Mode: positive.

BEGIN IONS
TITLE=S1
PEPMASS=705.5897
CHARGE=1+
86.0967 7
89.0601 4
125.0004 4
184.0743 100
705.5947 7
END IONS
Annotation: Ion formula C39H82N2O6P+; adduct and structure open. Likely class: Sphingolipids. RT 414 s. Collision energy 35.
Fragment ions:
  86.0967 = C5H12N+
  125.0004 = C2H6O4P+
  184.0743 = C12H10NO+
  705.5947 = C39H82N2O6P+ (precursor)

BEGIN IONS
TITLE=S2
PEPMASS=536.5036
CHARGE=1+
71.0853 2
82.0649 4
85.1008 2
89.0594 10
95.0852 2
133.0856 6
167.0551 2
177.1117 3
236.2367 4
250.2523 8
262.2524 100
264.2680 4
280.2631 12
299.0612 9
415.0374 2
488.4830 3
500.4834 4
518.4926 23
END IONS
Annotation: Ion formula C34H66NO3+; adduct and structure open. RT 411 s. Collision energy 35.
Fragment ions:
  82.0649 = C5H8N+
  236.2367 = C16H30N+
  250.2523 = C17H32N+
  262.2524 = C18H32N+
  264.2680 = C18H34N+
  280.2631 = C18H34NO+
  518.4926 = C34H64NO2+

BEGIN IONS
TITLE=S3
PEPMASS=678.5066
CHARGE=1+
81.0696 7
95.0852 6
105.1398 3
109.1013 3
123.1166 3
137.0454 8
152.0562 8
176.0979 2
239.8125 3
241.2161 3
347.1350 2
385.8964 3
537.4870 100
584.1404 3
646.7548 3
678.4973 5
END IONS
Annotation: Lipid: PE 31:0 (C36H72NO8P, [M+H]+). RT 412 s. Collision energy 35.
Fragment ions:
  81.0696 = C6H9+
  95.0852 = C7H11+
  537.4870 = C34H65O4+
  678.4973 = C36H73NO8P+ (precursor)

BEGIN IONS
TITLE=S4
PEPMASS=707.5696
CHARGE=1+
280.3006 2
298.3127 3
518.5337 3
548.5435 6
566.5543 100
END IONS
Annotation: Ion C38H80N2O7P+, likely [M+H]+ of C38H79N2O7P; structure open. RT 418 s. Collision energy 35.

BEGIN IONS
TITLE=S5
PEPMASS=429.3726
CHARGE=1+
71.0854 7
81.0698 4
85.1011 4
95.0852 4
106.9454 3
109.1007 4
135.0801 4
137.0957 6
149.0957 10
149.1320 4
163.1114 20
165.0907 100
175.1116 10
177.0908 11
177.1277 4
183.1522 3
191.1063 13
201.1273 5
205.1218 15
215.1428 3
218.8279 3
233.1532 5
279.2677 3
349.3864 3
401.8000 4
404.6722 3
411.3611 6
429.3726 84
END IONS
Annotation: Ion formula C29H49O2+; adduct and structure open. Likely class: Prenol lipids. RT 419 s. Collision energy 35.
Fragment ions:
  71.0854 = C5H11+
  109.1007 = C8H13+
  137.0957 = C9H13O+
  149.0957 = C10H13O+
  163.1114 = C11H15O+
  165.0907 = C10H13O2+
  175.1116 = C12H15O+
  177.0908 = C11H13O2+
  191.1063 = C12H15O2+
  201.1273 = C14H17O+
  205.1218 = C13H17O2+
  233.1532 = C15H21O2+
  411.3611 = C29H47O+
  429.3726 = C29H49O2+ (precursor)

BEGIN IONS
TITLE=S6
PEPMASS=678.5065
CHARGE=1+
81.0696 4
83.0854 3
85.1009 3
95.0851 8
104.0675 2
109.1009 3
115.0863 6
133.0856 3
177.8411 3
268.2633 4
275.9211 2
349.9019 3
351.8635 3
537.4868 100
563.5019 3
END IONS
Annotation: PE 31:0, C36H72NO8P, [M+H]+; phosphatidylethanolamine by its class-specific fragments. RT 423 s. Collision energy 35.
Fragment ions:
  81.0696 = C6H9+
  95.0851 = C7H11+
  537.4868 = C34H65O4+

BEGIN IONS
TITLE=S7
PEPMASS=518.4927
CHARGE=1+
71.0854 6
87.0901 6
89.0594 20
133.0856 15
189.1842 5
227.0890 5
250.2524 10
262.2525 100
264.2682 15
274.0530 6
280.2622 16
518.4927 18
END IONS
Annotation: Ion C34H64NO2+, likely [M+H-H2O]+ of C34H65NO3; structure open. RT 415 s. Collision energy 35.
Fragment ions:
  71.0854 = C5H11+
  189.1842 = C11H25O2+
  250.2524 = C17H32N+
  262.2525 = C18H32N+
  264.2682 = C18H34N+
  280.2622 = C18H34NO+
  518.4927 = C34H64NO2+ (precursor)

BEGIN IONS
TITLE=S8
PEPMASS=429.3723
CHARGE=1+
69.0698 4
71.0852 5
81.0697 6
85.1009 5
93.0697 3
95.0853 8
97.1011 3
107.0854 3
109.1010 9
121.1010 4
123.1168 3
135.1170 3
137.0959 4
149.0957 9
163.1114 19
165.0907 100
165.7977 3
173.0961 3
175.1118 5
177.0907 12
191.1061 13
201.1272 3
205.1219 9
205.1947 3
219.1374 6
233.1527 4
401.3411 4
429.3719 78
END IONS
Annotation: Ion formula C29H49O2+; adduct and structure open. RT 428 s. Collision energy 35.
Fragment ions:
  69.0698 = C5H9+
  71.0852 = C5H11+
  81.0697 = C6H9+
  85.1009 = C6H13+
  95.0853 = C7H11+
  109.1010 = C8H13+
  121.1010 = C9H13+
  149.0957 = C10H13O+
  163.1114 = C11H15O+
  165.0907 = C10H13O2+
  175.1118 = C12H15O+
  177.0907 = C11H13O2+
  191.1061 = C12H15O2+
  205.1219 = C13H17O2+
  219.1374 = C14H19O2+
  233.1527 = C15H21O2+
  401.3411 = C27H45O2+
  429.3719 = C29H49O2+ (precursor)

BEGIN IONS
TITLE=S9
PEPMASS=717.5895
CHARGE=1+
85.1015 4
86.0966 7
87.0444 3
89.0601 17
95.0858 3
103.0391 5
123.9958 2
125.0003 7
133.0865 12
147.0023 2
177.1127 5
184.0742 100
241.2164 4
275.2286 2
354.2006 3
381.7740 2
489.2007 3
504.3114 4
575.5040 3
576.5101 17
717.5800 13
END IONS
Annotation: Ion C40H82N2O6P+, likely [M+H]+ of C40H81N2O6P; structure open. RT 424 s. Collision energy 35.
Fragment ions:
  85.1015 = C6H13+
  86.0966 = C5H12N+
  103.0391 = C4H7O3+
  125.0003 = C2H6O4P+
  184.0742 = C12H10NO+
  576.5101 = C33H71NO4P+
  717.5800 = C40H82N2O6P+ (precursor)

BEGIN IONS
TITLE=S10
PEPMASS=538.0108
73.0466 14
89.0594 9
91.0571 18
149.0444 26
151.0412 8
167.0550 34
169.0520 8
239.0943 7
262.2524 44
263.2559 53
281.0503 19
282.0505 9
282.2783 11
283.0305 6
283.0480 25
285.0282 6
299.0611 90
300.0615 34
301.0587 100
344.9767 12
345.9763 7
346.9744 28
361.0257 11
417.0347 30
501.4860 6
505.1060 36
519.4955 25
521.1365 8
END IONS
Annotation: Unknown. RT 415 s. Collision energy 35.

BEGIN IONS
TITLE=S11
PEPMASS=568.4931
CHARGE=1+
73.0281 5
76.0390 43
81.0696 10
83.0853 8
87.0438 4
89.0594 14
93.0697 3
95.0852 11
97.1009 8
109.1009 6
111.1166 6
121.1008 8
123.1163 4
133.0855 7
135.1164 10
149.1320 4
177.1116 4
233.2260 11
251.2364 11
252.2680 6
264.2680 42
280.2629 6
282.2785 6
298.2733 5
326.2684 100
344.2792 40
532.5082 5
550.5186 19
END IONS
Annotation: Ion formula C34H66NO5+; adduct and structure open. RT 429 s. Collision energy 35.
Fragment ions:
  73.0281 = C3H5O2+
  76.0390 = C2H6NO2+
  81.0696 = C6H9+
  83.0853 = C6H11+
  95.0852 = C7H11+
  97.1009 = C7H13+
  109.1009 = C8H13+
  111.1166 = C8H15+
  121.1008 = C9H13+
  123.1163 = C9H15+
  135.1164 = C10H15+
  233.2260 = C17H29+
  251.2364 = C17H31O+
  252.2680 = C17H34N+
  264.2680 = C18H34N+
  280.2629 = C18H34NO+
  282.2785 = C18H36NO+
  298.2733 = C18H36NO2+
  326.2684 = C19H36NO3+
  344.2792 = C19H38NO4+

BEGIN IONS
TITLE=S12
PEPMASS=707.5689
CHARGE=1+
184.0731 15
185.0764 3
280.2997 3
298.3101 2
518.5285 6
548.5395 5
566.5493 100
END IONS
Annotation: Ion formula C38H80N2O7P+; adduct and structure open. RT 411 s. Collision energy 35.
Fragment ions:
  184.0731 = C5H15NO4P+
  518.5285 = C35H68NO+
  548.5395 = C36H70NO2+
  566.5493 = C36H72NO3+

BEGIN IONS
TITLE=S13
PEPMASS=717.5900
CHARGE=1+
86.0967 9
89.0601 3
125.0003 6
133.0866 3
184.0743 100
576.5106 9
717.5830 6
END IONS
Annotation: sphingomyelin; SM 35:1;O2; C40H81N2O6P; [M+H]+. RT 421 s. Collision energy 35.
Fragment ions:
  86.0967 = C5H12N+
  125.0003 = C2H6O4P+
  184.0743 = C12H10NO+
  576.5106 = C33H71NO4P+
  717.5830 = C40H82N2O6P+ (precursor)

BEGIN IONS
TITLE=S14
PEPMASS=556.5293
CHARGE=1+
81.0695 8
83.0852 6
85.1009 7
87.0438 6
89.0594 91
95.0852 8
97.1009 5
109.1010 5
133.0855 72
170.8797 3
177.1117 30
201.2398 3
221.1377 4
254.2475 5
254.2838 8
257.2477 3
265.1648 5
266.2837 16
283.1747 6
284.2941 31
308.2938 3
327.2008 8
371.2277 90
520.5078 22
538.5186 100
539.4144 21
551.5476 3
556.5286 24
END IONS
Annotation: Ion C34H70NO4+, likely [M+H]+ of C34H69NO4; structure open. RT 427 s. Collision energy 35.
Fragment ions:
  81.0695 = C6H9+
  83.0852 = C6H11+
  85.1009 = C6H13+
  87.0438 = C4H7O2+
  95.0852 = C7H11+
  97.1009 = C7H13+
  109.1010 = C8H13+
  254.2475 = C16H32NO+
  254.2838 = C17H36N+
  266.2837 = C18H36N+
  284.2941 = C18H38NO+
  520.5078 = C34H66NO2+
  538.5186 = C34H68NO3+
  556.5286 = C34H70NO4+ (precursor)

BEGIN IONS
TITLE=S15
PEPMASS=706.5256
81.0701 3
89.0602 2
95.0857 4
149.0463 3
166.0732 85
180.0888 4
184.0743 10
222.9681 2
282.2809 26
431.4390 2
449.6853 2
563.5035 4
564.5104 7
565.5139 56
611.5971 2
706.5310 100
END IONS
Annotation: Unknown. RT 427 s. Collision energy 35.

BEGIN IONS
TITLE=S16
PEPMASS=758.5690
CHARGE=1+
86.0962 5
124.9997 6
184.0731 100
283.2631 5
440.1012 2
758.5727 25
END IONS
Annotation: PC 34:2, C42H80NO8P, [M+H]+; phosphatidylcholine by its class-specific fragments. RT 414 s. Collision energy 35.
Fragment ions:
  86.0962 = C5H12N+
  124.9997 = C2H6O4P+
  184.0731 = C5H15NO4P+
  283.2631 = C18H35O2+
  758.5727 = C42H81NO8P+ (precursor)

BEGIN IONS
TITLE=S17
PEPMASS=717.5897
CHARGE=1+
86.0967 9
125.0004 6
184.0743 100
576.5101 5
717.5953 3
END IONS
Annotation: Fragments are those of a sphingomyelin. Mass fits SM 35:1;O2, C40H81N2O6P, as [M+H]+. RT 415 s. Collision energy 35.
Fragment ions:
  86.0967 = C5H12N+
  125.0004 = C2H6O4P+
  184.0743 = C12H10NO+
  576.5101 = C33H71NO4P+
  717.5953 = C40H82N2O6P+ (precursor)

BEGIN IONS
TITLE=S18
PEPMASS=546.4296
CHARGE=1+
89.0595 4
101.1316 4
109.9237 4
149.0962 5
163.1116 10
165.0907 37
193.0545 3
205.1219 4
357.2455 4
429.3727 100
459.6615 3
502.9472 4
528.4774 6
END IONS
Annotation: Best ion formula, uncertain: C37H56NO2+. RT 421 s. Collision energy 35.
Fragment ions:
  149.0962 = C10H13O+
  163.1116 = C11H15O+
  165.0907 = C10H13O2+
  205.1219 = C13H17O2+
  429.3727 = C29H49O2+

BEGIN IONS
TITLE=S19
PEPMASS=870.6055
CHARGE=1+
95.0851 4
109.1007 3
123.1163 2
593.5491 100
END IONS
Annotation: [M+NH4]+ of PI 35:0, C44H85O13P (rule-based lipid annotation). RT 430 s. Collision energy 35.
Fragment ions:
  95.0851 = C7H11+
  593.5491 = C38H73O4+

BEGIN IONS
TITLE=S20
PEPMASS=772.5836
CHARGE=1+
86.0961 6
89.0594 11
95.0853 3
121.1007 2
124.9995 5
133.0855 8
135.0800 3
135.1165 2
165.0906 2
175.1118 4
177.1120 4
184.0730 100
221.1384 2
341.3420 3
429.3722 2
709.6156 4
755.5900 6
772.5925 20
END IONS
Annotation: Best ion formula, uncertain: C43H83NO8P+. RT 427 s. Collision energy 35.
Fragment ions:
  86.0961 = C5H12N+
  124.9995 = C2H6O4P+
  184.0730 = C5H15NO4P+

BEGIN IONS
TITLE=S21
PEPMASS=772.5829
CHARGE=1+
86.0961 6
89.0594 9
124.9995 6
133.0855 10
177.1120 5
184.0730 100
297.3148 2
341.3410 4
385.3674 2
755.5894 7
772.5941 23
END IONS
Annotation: Best ion formula, uncertain: C43H83NO8P+. RT 418 s. Collision energy 35.
Fragment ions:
  86.0961 = C5H12N+
  124.9995 = C2H6O4P+
  184.0730 = C5H15NO4P+

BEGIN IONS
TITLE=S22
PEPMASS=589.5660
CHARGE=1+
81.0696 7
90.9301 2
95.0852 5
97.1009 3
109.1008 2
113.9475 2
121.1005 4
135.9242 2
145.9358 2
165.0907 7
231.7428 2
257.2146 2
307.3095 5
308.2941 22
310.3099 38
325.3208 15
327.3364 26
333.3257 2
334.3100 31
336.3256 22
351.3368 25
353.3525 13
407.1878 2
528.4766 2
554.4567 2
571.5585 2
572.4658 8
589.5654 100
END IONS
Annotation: Ion formula C38H73N2O2+; adduct and structure open. Likely class: Fatty Acyls. RT 429 s. Collision energy 35.
Fragment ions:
  81.0696 = C6H9+
  95.0852 = C7H11+
  97.1009 = C7H13+
  109.1008 = C8H13+
  121.1005 = C9H13+
  165.0907 = C10H13O2+
  307.3095 = C20H39N2+
  308.2941 = C20H38NO+
  310.3099 = C20H40NO+
  325.3208 = C20H41N2O+
  327.3364 = C20H43N2O+
  333.3257 = C22H41N2+
  334.3100 = C22H40NO+
  336.3256 = C22H42NO+
  351.3368 = C22H43N2O+
  353.3525 = C22H45N2O+
  589.5654 = C38H73N2O2+ (precursor)

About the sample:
Organism or sample type: Homo sapiens
Acquired on: Obitrap ID-X Tribrid
Material: tibial bone
Method: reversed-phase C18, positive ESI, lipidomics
Clinical group: deceased body donor
Time: 219 days post-mortem
Decomposition stage: Skeletonised
Title: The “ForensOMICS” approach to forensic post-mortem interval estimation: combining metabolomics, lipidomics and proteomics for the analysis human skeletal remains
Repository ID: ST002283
